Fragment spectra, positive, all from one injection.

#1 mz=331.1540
Intense (> 40 %) | 137.0588 [C8H9O2+ (loss of C11H14O3)]
Moderate (10–40 %) | 151.0755 [C9H11O2+ (loss of C10H12O3)] 227.1062 [C15H15O2+ (loss of C4H8O3)] 253.0854 [C16H13O3+ (loss of C3H10O2)] 253.1224 [C17H17O2+ (loss of C2H6O3)] 195.0805 [C14H11O+ (loss of C5H12O4)] 255.1012 [C16H15O3+ (loss of C3H8O2)] 221.0968 [C16H13O+ (loss of C3H10O4)] 225.0904 [C15H13O2+ (loss of C4H10O3)] 285.1116 [C17H17O4+ (loss of C2H6O)] 157.0645 [C11H9O+ (loss of C8H14O4)] 223.0752 189.0904 [C12H13O2+ (loss of C7H10O3)] 221.0600 269.0811 [C16H13O4+ (loss of C3H10O)] 129.0694 [C10H9+] 161.0609 163.0757 [C10H11O2+ (loss of C9H12O3)]
Interpretation: Ion formula C19H23O5+; adduct and structure open. Retention time: 4.0 min.

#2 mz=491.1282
Intense (> 40 %) | 491.1279 [precursor] 376.1004
Faint (≤ 10 %) | 377.1008 401.1295 [C18H22N2NaO7+ (loss of C2H2O4)] 329.0745 [C14H14N2NaO6+ (loss of C6H10O5)] 358.0883 [C16H17NNaO7+ (loss of C4H7NO4)] 273.0562 303.0147 473.1206 371.0806 159.9784 256.0553 202.9968 139.0378 [C7H7O3+]
Interpretation: C20H24N2NaO11+; most likely C20H24N2O11 as [M+Na]+. No structure assigned. Retention time: 0.7 min.
Chance of each structure for C20H24N2O11 [M+Na]+: O=C(O)CC(NC(=O)CC1C(=O)N(C2OC(CO)C(O)C(O)C2O)c2ccccc21)C(=O)O 0.16 | O=C(O)CC(NC(=O)Cc1c[nH]c2cc(OC3OC(CO)C(O)C(O)C3O)ccc12)C(=O)O (in silico) 0.13 | O=C(O)CC(NC(=O)Cc1c[nH]c2ccc(OC3OC(CO)C(O)C(O)C3O)cc12)C(=O)O (in silico) 0.04 | none of these 0.67

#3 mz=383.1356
Intense (> 40 %) | 263.0909 [C14H15O5+ (loss of C4H8O4)] 233.0804 [C13H13O4+ (loss of C5H10O5)]
Moderate (10–40 %) | 287.0905 [C16H15O5+ (loss of C2H8O4)] 299.0910 259.0963 [C15H15O4+ (loss of C3H8O5)] 273.1115 [C16H17O4+ (loss of C2H6O5)] 329.1009 [C18H17O6+ (loss of 3 H2O)] 234.0845 264.0945 311.0910
Faint (≤ 10 %) | 245.0786 [C14H13O4+ (loss of C4H10O5)] 347.1128 [C18H19O7+ (loss of 2 H2O)] 221.0795 [C12H13O4+ (loss of C6H10O5)] 317.1026 [C17H17O6+ (loss of CH6O3)] 217.0867 [C13H13O3+ (loss of C5H10O6)] 283.0980 301.1053 [C17H17O5+ (loss of CH6O4)] 330.1053
Interpretation: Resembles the [M+H]+ spectrum of Isobiflorin (Cc1cc(=O)c2c(O)cc(O)c(C3OC(CO)C(O)C(O)C3O)c2o1, m/z 355.1024); the precursor differs by +C2H4. Likely C18H22O9, observed as [M+H]+. The formula is firmer than the structure. Retention time: 3.9 min.

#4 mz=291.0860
Intense (> 40 %) | 139.0387 [C7H7O3+ (loss of C8H8O3)] 123.0434 [C7H7O2+ (loss of C8H8O4)]
Moderate (10–40 %) | 147.0436 [C9H7O2+ (loss of C6H8O4)] 161.0589 [C10H9O2+ (loss of C5H6O4)] 207.0648 [C11H11O4+ (loss of C4H4O2)]
Faint (≤ 10 %) | 119.0486 [C8H7O+ (loss of C7H8O5)] 140.0420 165.0544 [C9H9O3+ (loss of C6H6O3)] 179.0702 [C10H11O3+ (loss of C5H4O3)] 143.0486 [C10H7O+ (loss of C5H8O5)] 189.0540 [C11H9O3+ (loss of C4H6O3)] 124.0470 163.0376 [C9H7O3+ (loss of C6H8O3)] 148.0467
Interpretation: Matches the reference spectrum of epicatechin. Formula C15H14O6, ion [M+H]+, structure Oc1cc(O)c2c(c1)OC(c1ccc(O)c(O)c1)C(O)C2. The isomer 3`,4,4`,5,7-Pentahydroxyflavan (Oc1cc(O)c2c(c1)OC(c1ccc(O)c(O)c1)CC2O) fits about as well. Retention time: 1.8 min.

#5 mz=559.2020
Intense (> 40 %) | 277.1064 [C15H17O5+] 247.0960 [C14H15O4+] 301.1052 [C17H17O5+]
Moderate (10–40 %) | 343.1165 361.1285 [C19H21O7+ (loss of C6H14O7)] 379.1393 [C19H23O8+ (loss of C6H12O6)] 331.1176 [C18H19O6+] 278.1091 302.1092 325.1071
Faint (≤ 10 %) | 313.1081 248.0982 344.1222 287.1269 [C17H19O4+] 362.1321 181.0502 [C9H9O4+] 397.1484 [C19H25O9+ (loss of C6H10O5)] 223.0968 [C12H15O4+]
Interpretation: C25H35O14+; most likely C25H34O14 as [M+H]+. No structure assigned. Retention time: 3.9 min.

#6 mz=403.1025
Intense (> 40 %) | 151.0384 [C8H7O3+] 139.0384 [C7H7O3+] 251.0547 [C12H11O6+ (loss of C8H8O3)]
Moderate (10–40 %) | 123.0432 [C7H7O2+] 163.0382 [C9H7O3+] 233.0425 [C12H9O5+ (loss of C8H10O4)] 147.0441 [C9H7O2+] 165.0536 [C9H9O3+] 191.0327 [C10H7O4+]
Faint (≤ 10 %) | 205.0497 [C11H9O4+ (loss of C9H10O5)] 113.0231 [C5H5O3+] 177.0541 [C10H9O3+] 263.0536 [C13H11O6+ (loss of C7H8O3)] 285.0727 152.0411 181.0489 [C9H9O4+] 241.1016 252.0599
Interpretation: C20H19O9+; most likely C20H18O9 as [M+H]+. No structure assigned. Retention time: 3.1 min.
Chance of each structure for C20H18O9 [M+H]+: O=C1COC(Cc2c(O)cc(O)c3c2OC(c2ccc(O)c(O)c2)C(O)C3)=C1O 0.15 | O=C1COC(Cc2c(O)cc3c(c2O)CC(O)C(c2ccc(O)c(O)c2)O3)=C1O 0.10 | none of these 0.75

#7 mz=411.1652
Intense (> 40 %) | 261.1107 [C15H17O4+ (loss of C5H10O5)] 291.1217 [C16H19O5+ (loss of C4H8O4)] 315.1246
Moderate (10–40 %) | 287.1288 [C17H19O4+ (loss of C3H8O5)] 301.1423 [C18H21O4+ (loss of C2H6O5)] 262.1154 357.1357 292.1265 339.1227 [C20H19O5+ (loss of H8O4)] 375.1414 [C20H23O7+ (loss of 2 H2O)]
Faint (≤ 10 %) | 316.1257 327.1248 231.1030 329.1371 [C19H21O5+ (loss of CH6O4)] 340.1253 181.0473 311.1283 [C19H19O4+ (loss of CH8O5)] 288.1362
Interpretation: C20H27O9+; most likely C20H26O9 as [M+H]+. No structure assigned. Retention time: 4.5 min.
Chance of each structure for C20H26O9 [M+H]+: CCC(C)c1cc(=O)c2c(O)c(C3OC(CO)C(O)C(O)C3O)c(OC)cc2o1 (in silico) 0.12 | COc1cc2oc(CC(C)O)cc(=O)c2c(C)c1C1OC(CO)C(O)C(O)C1O 0.03 | none of these 0.85

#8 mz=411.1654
Intense (> 40 %) | 291.1238 [C16H19O5+ (loss of C4H8O4)] 261.1103 [C15H17O4+ (loss of C5H10O5)] 375.1455 [C20H23O7+ (loss of 2 H2O)]
Moderate (10–40 %) | 301.1460 357.1333 [C20H21O6+ (loss of 3 H2O)] 315.1241 [C18H19O5+ (loss of C2H8O4)] 292.1232 345.1332 [C19H21O6+ (loss of CH6O3)] 393.1522 [C20H25O8+ (loss of H2O)] 262.1123 287.1250 [C17H19O4+ (loss of C3H8O5)]
Faint (≤ 10 %) | 316.1295 273.1108 [C16H17O4+ (loss of C4H10O5)] 181.0501 [C9H9O4+] 302.1524 167.0328 303.1241 [C17H19O5+ (loss of C3H8O4)] 411.1608 [precursor]
Interpretation: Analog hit: Isobiflorin | Cc1cc(=O)c2c(O)cc(O)c(C3OC(CO)C(O)C(O)C3O)c2o1 | [M+H]+ | delta +56.0626 | +C4H8. Formula C20H26O9, [M+H]+. The formula is firmer than the structure. Retention time: 4.4 min.

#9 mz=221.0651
Intense (> 40 %) | 139.0021 111.0076 [C5H3O3+ (loss of C3H10O4)]
Moderate (10–40 %) | 129.0177 [C5H5O4+ (loss of C3H8O3)] 68.9978 [C3HO2+ (loss of C5H12O5)] 157.0488 [C7H9O4+ (loss of CH2O2 + H2O)] 115.0386 [C5H7O3+ (loss of C3H6O4)]
Faint (≤ 10 %) | 133.0479 140.0052 157.0129 [C6H5O5+ (loss of C2H8O2)] 87.0078 [C3H3O3+ (loss of C5H10O4)] 112.0101 115.0031
Interpretation: C8H13O7+; most likely C8H12O7 as [M+H]+. No structure assigned. Likely class: Carboxylic acids and derivatives. Retention time: 0.9 min.
Chance of each structure for C8H12O7 [M+H]+: 2-(2-ethoxy-2-oxoethyl)-2-hydroxybutanedioic acid, CCOC(=O)CC(O)(CC(=O)O)C(=O)O 0.40 | Citronensauredimethylester, COC(=O)CC(O)(CC(=O)OC)C(=O)O 0.04 | 3-ethoxycarbonyl-3-hydroxypentanedioic acid, CCOC(=O)C(O)(CC(=O)O)CC(=O)O 0.03 | none of these 0.53

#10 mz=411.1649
Intense (> 40 %) | 261.1114 [C15H17O4+ (loss of C5H10O5)] 291.1226 [C16H19O5+ (loss of C4H8O4)]
Moderate (10–40 %) | 287.1265 [C17H19O4+ (loss of C3H8O5)] 315.1231 [C18H19O5+ (loss of C2H8O4)] 301.1432 [C18H21O4+ (loss of C2H6O5)] 262.1173 357.1343 [C20H21O6+ (loss of 3 H2O)] 327.1241 [C19H19O5+ (loss of CH8O4)]
Faint (≤ 10 %) | 292.1270 181.0476 339.1262 375.1440 [C20H23O7+ (loss of 2 H2O)] 231.1021 [C14H15O3+ (loss of C6H12O6)] 273.1098 [C16H17O4+ (loss of C4H10O5)] 316.1270 329.1409 153.0169 [C7H5O4+] 345.1369
Interpretation: C20H27O9+; most likely C20H26O9 as [M+H]+. No structure assigned. Retention time: 4.5 min.
Chance of each structure for C20H26O9 [M+H]+: CCC(C)c1cc(=O)c2c(O)c(C3OC(CO)C(O)C(O)C3O)c(OC)cc2o1 (in silico) 0.12 | COc1cc2oc(CC(C)O)cc(=O)c2c(C)c1C1OC(CO)C(O)C(O)C1O 0.03 | none of these 0.85

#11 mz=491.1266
Intense (> 40 %) | 491.1277 [precursor]
Moderate (10–40 %) | 376.1021
Faint (≤ 10 %) | 377.1015 329.0762 401.1277 358.0842 188.0726 330.0808 146.0596 [C9H8NO+] 473.1151 [C20H22N2NaO10+ (loss of H2O)] 371.0801
Interpretation: C20H24N2NaO11+; most likely C20H24N2O11 as [M+Na]+. No structure assigned. Retention time: 0.9 min.
Chance of each structure for C20H24N2O11 [M+Na]+: O=C(O)CC(NC(=O)CC1C(=O)N(C2OC(CO)C(O)C(O)C2O)c2ccccc21)C(=O)O 0.16 | O=C(O)CC(NC(=O)Cc1c[nH]c2cc(OC3OC(CO)C(O)C(O)C3O)ccc12)C(=O)O (in silico) 0.13 | O=C(O)CC(NC(=O)Cc1c[nH]c2ccc(OC3OC(CO)C(O)C(O)C3O)cc12)C(=O)O (in silico) 0.04 | none of these 0.67

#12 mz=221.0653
Intense (> 40 %) | 139.0020 111.0075 [C5H3O3+ (loss of C3H10O4)]
Moderate (10–40 %) | 129.0173 [C5H5O4+ (loss of C3H8O3)] 157.0490 [C7H9O4+ (loss of CH2O2 + H2O)] 115.0386 [C5H7O3+ (loss of C3H6O4)] 68.9984 133.0488 [C5H9O4+ (loss of C3H4O3)]
Faint (≤ 10 %) | 140.0042 112.0114 87.0077 [C3H3O3+ (loss of C5H10O4)] 157.0134
Interpretation: C8H13O7+; most likely C8H12O7 as [M+H]+. No structure assigned. Retention time: 0.9 min.
Chance of each structure for C8H12O7 [M+H]+: 2-(2-ethoxy-2-oxoethyl)-2-hydroxybutanedioic acid, CCOC(=O)CC(O)(CC(=O)O)C(=O)O 0.40 | Citronensauredimethylester, COC(=O)CC(O)(CC(=O)OC)C(=O)O 0.04 | 3-ethoxycarbonyl-3-hydroxypentanedioic acid, CCOC(=O)C(O)(CC(=O)O)CC(=O)O 0.03 | none of these 0.53

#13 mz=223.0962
Intense (> 40 %) | 181.0493 [C9H9O4+ (loss of C3H6)] 179.0327 [C9H7O4+ (loss of C3H8)]
Moderate (10–40 %) | 153.0551 [C8H9O3+ (loss of C4H6O)]
Faint (≤ 10 %) | 182.0532 180.0344 135.0445
Interpretation: C12H15O4+; most likely C12H14O4 as [M+H]+. No structure assigned. Retention time: 4.6 min.

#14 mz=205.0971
Intense (> 40 %) | 146.0595 [C9H8NO+ (loss of C2H5NO)] 118.0647 [C8H8N+ (loss of C3H5NO2)] 143.0721 [C10H9N+•] 144.0797 [C10H10N+ (loss of CH3NO2)]
Moderate (10–40 %) | 132.0808 [C9H10N+ (loss of C2H3NO2)] 142.0647 [C10H8N+ (loss of CH5NO2)] 115.0537 [C9H7+ (loss of C2H6N2O2)] 170.0598 [C11H8NO+ (loss of H2O + NH3)] 130.0650 [C9H8N+ indolylmethyl (quinolinium)] 159.0911 [C10H11N2+ tryptophan immonium] 188.0701 [C11H10NO2+ (loss of NH3)] 117.0583
Faint (≤ 10 %) | 147.0617 111.0082 119.0688 145.0823 155.0623 91.0541 [C7H7+ (loss of C4H6N2O2)]
Interpretation: C11H12N2O2, seen as [M+H]+. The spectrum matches Tryptophan, NC(Cc1c[nH]c2ccccc12)C(=O)O (MSI level 2). Retention time: 0.9 min.

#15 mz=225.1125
Intense (> 40 %) | 225.1119 [precursor] 181.0504 [C9H9O4+ (loss of C3H8)]
Moderate (10–40 %) | 137.0588 [C8H9O2+ (loss of C4H8O2)] 182.0553 165.0527 179.0312
Faint (≤ 10 %) | 141.0535 [C7H9O3+ (loss of C5H8O)] 153.0550 [C8H9O3+ (loss of C4H8O)] 223.0987 195.0666 109.0635 [C7H9O+ (loss of C5H8O3)] 123.0448 [C7H7O2+ (loss of C5H10O2)] 207.1043 197.0786 139.0350 163.0392 [C9H7O3+ (loss of C3H10O)]
Interpretation: C12H17O4+; most likely C12H16O4 as [M+H]+. No structure assigned. Retention time: 4.8 min.

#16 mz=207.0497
Intense (> 40 %) | 111.0077 [C5H3O3+ (loss of C2H8O4)] 139.0023 101.0230 [C4H5O3+ (loss of C3H6O4)] 143.0336 [C6H7O4+ (loss of CH2O2 + H2O)]
Moderate (10–40 %) | 68.9974 [C3HO2+ (loss of C4H10O5)] 129.0186 [C5H5O4+ (loss of C2H6O3)] 119.0337
Faint (≤ 10 %) | 125.0238 [C6H5O3+ (loss of CH6O4)] 87.0071 [C3H3O3+ (loss of C4H8O4)] 112.0101 140.0042 157.0133 [C6H5O5+ (loss of CH6O2)] 83.0135 [C4H3O2+ (loss of C3H8O5)]
Interpretation: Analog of Citric acid (O=C(O)CC(O)(CC(=O)O)C(=O)O); mass difference +14.0157, +CH2. That gives C7H10O7 ([M+H]+). The link is tentative. Retention time: 0.5 min.

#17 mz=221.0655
Intense (> 40 %) | 125.0231 [C6H5O3+ (loss of C2H8O4)] 115.0386 [C5H7O3+ (loss of C3H6O4)]
Moderate (10–40 %) | 97.0281 [C5H5O2+ (loss of C3H8O5)] 153.0178 [C7H5O4+ (loss of CH8O3)]
Faint (≤ 10 %) | 143.0334 [C6H7O4+ (loss of C2H6O3)] 129.0545 [C6H9O3+ (loss of C2H4O4)] 116.0402 126.0261 171.0294 [C7H7O5+ (loss of CH6O2)] 101.0208 157.0501 [C7H9O4+ (loss of CH2O2 + H2O)] 87.0436 [C4H7O2+ (loss of C4H6O5)]
Interpretation: C8H13O7+; most likely C8H12O7 as [M+H]+. No structure assigned. Likely class: Carboxylic acids and derivatives. Retention time: 0.7 min.

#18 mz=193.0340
Intense (> 40 %) | 111.0077 [C5H3O3+ (loss of CH6O4)] 139.0023 68.9980 [C3HO2+ (loss of C3H8O5)]
Moderate (10–40 %) | 129.0179 [C5H5O4+ (loss of CH2O2 + H2O)] 87.0079 [C3H3O3+ (loss of C3H6O4)]
Faint (≤ 10 %) | 115.0028 [C4H3O4+ (loss of C2H6O3)] 112.0115
Interpretation: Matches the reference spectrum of Citric acid. Formula C6H8O7, ion [M+H]+, structure O=C(O)CC(O)(CC(=O)O)C(=O)O. Retention time: 0.4 min.

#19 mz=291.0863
Intense (> 40 %) | 139.0387 [C7H7O3+ (loss of C8H8O3)] 123.0441 [C7H7O2+ (loss of C8H8O4)]
Moderate (10–40 %) | 147.0443 [C9H7O2+ (loss of C6H8O4)] 161.0589 [C10H9O2+ (loss of C5H6O4)] 207.0656 [C11H11O4+ (loss of C4H4O2)]
Faint (≤ 10 %) | 165.0543 [C9H9O3+ (loss of C6H6O3)] 179.0698 [C10H11O3+ (loss of C5H4O3)] 140.0413 119.0483 [C8H7O+ (loss of C7H8O5)] 189.0540 [C11H9O3+ (loss of C4H6O3)] 124.0465 143.0490 [C10H7O+ (loss of C5H8O5)] 148.0482
Interpretation: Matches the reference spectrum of epicatechin. Formula C15H14O6, ion [M+H]+, structure Oc1cc(O)c2c(c1)OC(c1ccc(O)c(O)c1)C(O)C2. The spectrum does not separate it from 3`,4,4`,5,7-Pentahydroxyflavan (Oc1cc(O)c2c(c1)OC(c1ccc(O)c(O)c1)CC2O). Retention time: 1.7 min.

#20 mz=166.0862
Intense (> 40 %) | 120.0811 [C8H10N+ phenylalanine immonium] 103.0541 [C8H7+ (loss of CH5NO2)]
Moderate (10–40 %) | 105.0440
Faint (≤ 10 %) | 91.0537 [C7H7+ benzyl/tropylium] 121.0837 107.0500 [C7H7O+ (loss of C2H5NO)] 93.0690 [C7H9+ (loss of C2H3NO2)] 79.0552 [C6H7+ (loss of C3H5NO2)] 104.0575
Interpretation: Level 2: Phenylalanine | C9H11NO2 | [M+H]+ | NC(Cc1ccccc1)C(=O)O. Retention time: 0.5 min.

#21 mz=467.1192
Intense (> 40 %) | 169.0127 [C7H5O5+] 259.0598 [C14H11O5+] 241.0496 [C14H9O4+] 305.0661 [C15H13O7+ (loss of C6H10O5)] 107.0491 [C7H7O+]
Moderate (10–40 %) | 231.0648 [C13H11O4+] 165.0177 [C8H5O4+] 287.0551 [C15H11O6+ (loss of C6H12O6)] 260.0652 242.0534 306.0704
Faint (≤ 10 %) | 185.0079 [C7H5O6+] 135.0435 [C8H7O2+] 211.0240 [C9H7O6+] 288.0584 170.0176 166.9966 183.0278 [C8H7O5+]
Interpretation: C21H23O12+; most likely C21H22O12 as [M+H]+. No structure assigned. Retention time: 3.3 min.

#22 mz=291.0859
Intense (> 40 %) | 139.0384 [C7H7O3+ (loss of C8H8O3)] 123.0435 [C7H7O2+ (loss of C8H8O4)]
Moderate (10–40 %) | 147.0432 [C9H7O2+ (loss of C6H8O4)] 161.0597 [C10H9O2+ (loss of C5H6O4)] 207.0651 [C11H11O4+ (loss of C4H4O2)]
Faint (≤ 10 %) | 179.0695 [C10H11O3+ (loss of C5H4O3)] 140.0422 119.0483 [C8H7O+ (loss of C7H8O5)] 165.0547 [C9H9O3+ (loss of C6H6O3)] 143.0485 [C10H7O+ (loss of C5H8O5)] 189.0549 [C11H9O3+ (loss of C4H6O3)] 111.0438 [C6H7O2+ (loss of C9H8O4)] 124.0476
Interpretation: Level 2: epicatechin | C15H14O6 | [M+H]+ | Oc1cc(O)c2c(c1)OC(c1ccc(O)c(O)c1)C(O)C2 The isomer 3`,4,4`,5,7-Pentahydroxyflavan (Oc1cc(O)c2c(c1)OC(c1ccc(O)c(O)c1)CC2O) fits about as well. Retention time: 1.7 min.

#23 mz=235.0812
Intense (> 40 %) | 125.0233 [C6H5O3+ (loss of C3H10O4)] 115.0387 [C5H7O3+ (loss of C4H8O4)]
Moderate (10–40 %) | 97.0279 [C5H5O2+ (loss of C4H10O5)] 101.0232 [C4H5O3+ (loss of C5H10O4)] 143.0347 [C6H7O4+ (loss of C3H8O3)] 171.0278 [C7H7O5+ (loss of C2H8O2)] 143.0705 [C7H11O3+ (loss of C2H4O4)] 153.0167
Faint (≤ 10 %) | 129.0535 [C6H9O3+ (loss of C3H6O4)] 171.0671 126.0279 81.0349 116.0454
Interpretation: C9H15O7+; most likely C9H14O7 as [M+H]+. No structure assigned. Likely class: Carboxylic acids and derivatives. Retention time: 1.7 min.

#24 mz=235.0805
Intense (> 40 %) | 125.0230 [C6H5O3+ (loss of C3H10O4)] 115.0391 [C5H7O3+ (loss of C4H8O4)]
Moderate (10–40 %) | 97.0284 [C5H5O2+ (loss of C4H10O5)] 101.0230 [C4H5O3+ (loss of C5H10O4)] 171.0276 [C7H7O5+ (loss of C2H8O2)] 143.0336 [C6H7O4+ (loss of C3H8O3)]
Faint (≤ 10 %) | 153.0184 [C7H5O4+ (loss of C2H10O3)] 129.0550 [C6H9O3+ (loss of C3H6O4)] 171.0648 [C8H11O4+ (loss of CH2O2 + H2O)] 189.0403
Interpretation: C9H15O7+; most likely C9H14O7 as [M+H]+. No structure assigned. Retention time: 1.8 min.

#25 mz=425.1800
Intense (> 40 %) | 275.1279 [C16H19O4+ (loss of C5H10O5)] 305.1382 [C17H21O5+ (loss of C4H8O4)]
Moderate (10–40 %) | 329.1379 [C19H21O5+ (loss of C2H8O4)] 301.1446 [C18H21O4+ (loss of C3H8O5)] 276.1328 315.1591 [C19H23O4+ (loss of C2H6O5)] 306.1462 [C17H22O5+•] 353.1387 [C21H21O5+ (loss of H8O4)] 341.1374 [C20H21O5+ (loss of CH8O4)] 389.1612 [C21H25O7+ (loss of 2 H2O)]
Faint (≤ 10 %) | 371.1491 [C21H23O6+ (loss of 3 H2O)] 302.1476 287.1270 354.1453 343.1492 359.1460 316.1584 325.1427
Interpretation: C21H29O9+; most likely C21H28O9 as [M+H]+. No structure assigned. Retention time: 4.9 min.

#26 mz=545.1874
Intense (> 40 %) | 263.0912 [C14H15O5+] 233.0808 [C13H13O4+] 287.0906 [C16H15O5+]
Moderate (10–40 %) | 329.1013 347.1112 [C18H19O7+ (loss of C6H14O7)] 317.1013 [C17H17O6+] 365.1246 [C18H21O8+ (loss of C6H12O6)] 264.0943 299.0902 [C17H15O5+] 288.0934 311.0899
Faint (≤ 10 %) | 273.1134 [C16H17O4+] 234.0841 330.1057 301.1055 [C17H17O5+] 259.0954 [C15H15O4+] 245.0817 [C14H13O4+] 348.1147
Interpretation: C24H33O14+; most likely C24H32O14 as [M+H]+. No structure assigned. Retention time: 3.6 min.

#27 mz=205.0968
Intense (> 40 %) | 146.0595 [C9H8NO+ (loss of C2H5NO)] 118.0647 [C8H8N+ (loss of C3H5NO2)] 143.0723 [C10H9N+•] 144.0797 [C10H10N+ (loss of CH3NO2)]
Moderate (10–40 %) | 132.0802 [C9H10N+ (loss of C2H3NO2)] 142.0643 [C10H8N+ (loss of CH5NO2)] 130.0649 [C9H8N+ indolylmethyl (quinolinium)] 170.0594 [C11H8NO+ (loss of H2O + NH3)] 115.0538 [C9H7+ (loss of C2H6N2O2)] 159.0906 [C10H11N2+ tryptophan immonium] 188.0702 [C11H10NO2+ (loss of NH3)] 117.0590
Faint (≤ 10 %) | 147.0629 119.0678 91.0551 [C7H7+ (loss of C4H6N2O2)] 155.0606 145.0845 160.0760
Interpretation: Tryptophan, C11H12N2O2, [M+H]+, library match (level 2). SMILES NC(Cc1c[nH]c2ccccc12)C(=O)O. Retention time: 0.9 min.

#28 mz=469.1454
Intense (> 40 %) | 146.0589 [C9H8NO+] 188.0706 [C11H10NO2+]
Moderate (10–40 %) | 174.0547 [C10H8NO2+] 216.0659 [C12H10NO3+] 307.0942 [C19H15O4+ (loss of CH10N2O7)] 289.0816 [C14H13N2O5+ (loss of C6H12O6)] 261.0871 [C13H13N2O4+]
Faint (≤ 10 %) | 147.0632 175.0573 349.0983 192.0661 [C10H10NO3+] 212.0720 134.0441 [C4H8NO4+] 189.0708 [C15H9+] 308.0941 217.0709 196.0740 254.0787
Interpretation: C20H25N2O11+; most likely C20H24N2O11 as [M+H]+. No structure assigned. Retention time: 0.6 min.
Chance of each structure for C20H24N2O11 [M+H]+: O=C(O)CC(NC(=O)CC1C(=O)N(C2OC(CO)C(O)C(O)C2O)c2ccccc21)C(=O)O 0.19 | none of these 0.81

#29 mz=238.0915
Intense (> 40 %) | 139.0017
Moderate (10–40 %) | 129.0163 111.0063 [C5H3O3+ (loss of C3H13NO4)] 157.0493 [C7H9O4+ (loss of CH7NO3)] 157.0135 [C6H5O5+ (loss of C2H11NO2)] 120.0075 115.0387 [C5H7O3+ (loss of C3H9NO4)] 68.9966 [C3HO2+ (loss of C5H15NO5)]
Faint (≤ 10 %) | 133.0456 143.0033 185.0403 140.0009 115.0051 140.9847
Interpretation: C8H16NO7+; most likely C8H12O7 as [M+NH4]+. No structure assigned. Retention time: 0.9 min.
Chance of each structure for C8H12O7 [M+NH4]+: 2-(2-ethoxy-2-oxoethyl)-2-hydroxybutanedioic acid, CCOC(=O)CC(O)(CC(=O)O)C(=O)O 0.24 | 3-ethoxycarbonyl-3-hydroxypentanedioic acid, CCOC(=O)C(O)(CC(=O)O)CC(=O)O 0.06 | none of these 0.70

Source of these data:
Source given for the study: food metagenome
Instrument: maXis
Preparation in this study: Standard ethanol extraction; C18 reversed-phase UHPLC; Bruker maXis Impact QTOF, positive polarity LC-MS/MS.
Extract: ethanol
Method: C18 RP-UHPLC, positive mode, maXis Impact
Material: lemon guava
Project: GFOP - Food - Plate20 fruit/veg
Tags: Global FoodOmics, GFOP, food, fruit, vegetable, metabolome
Accession: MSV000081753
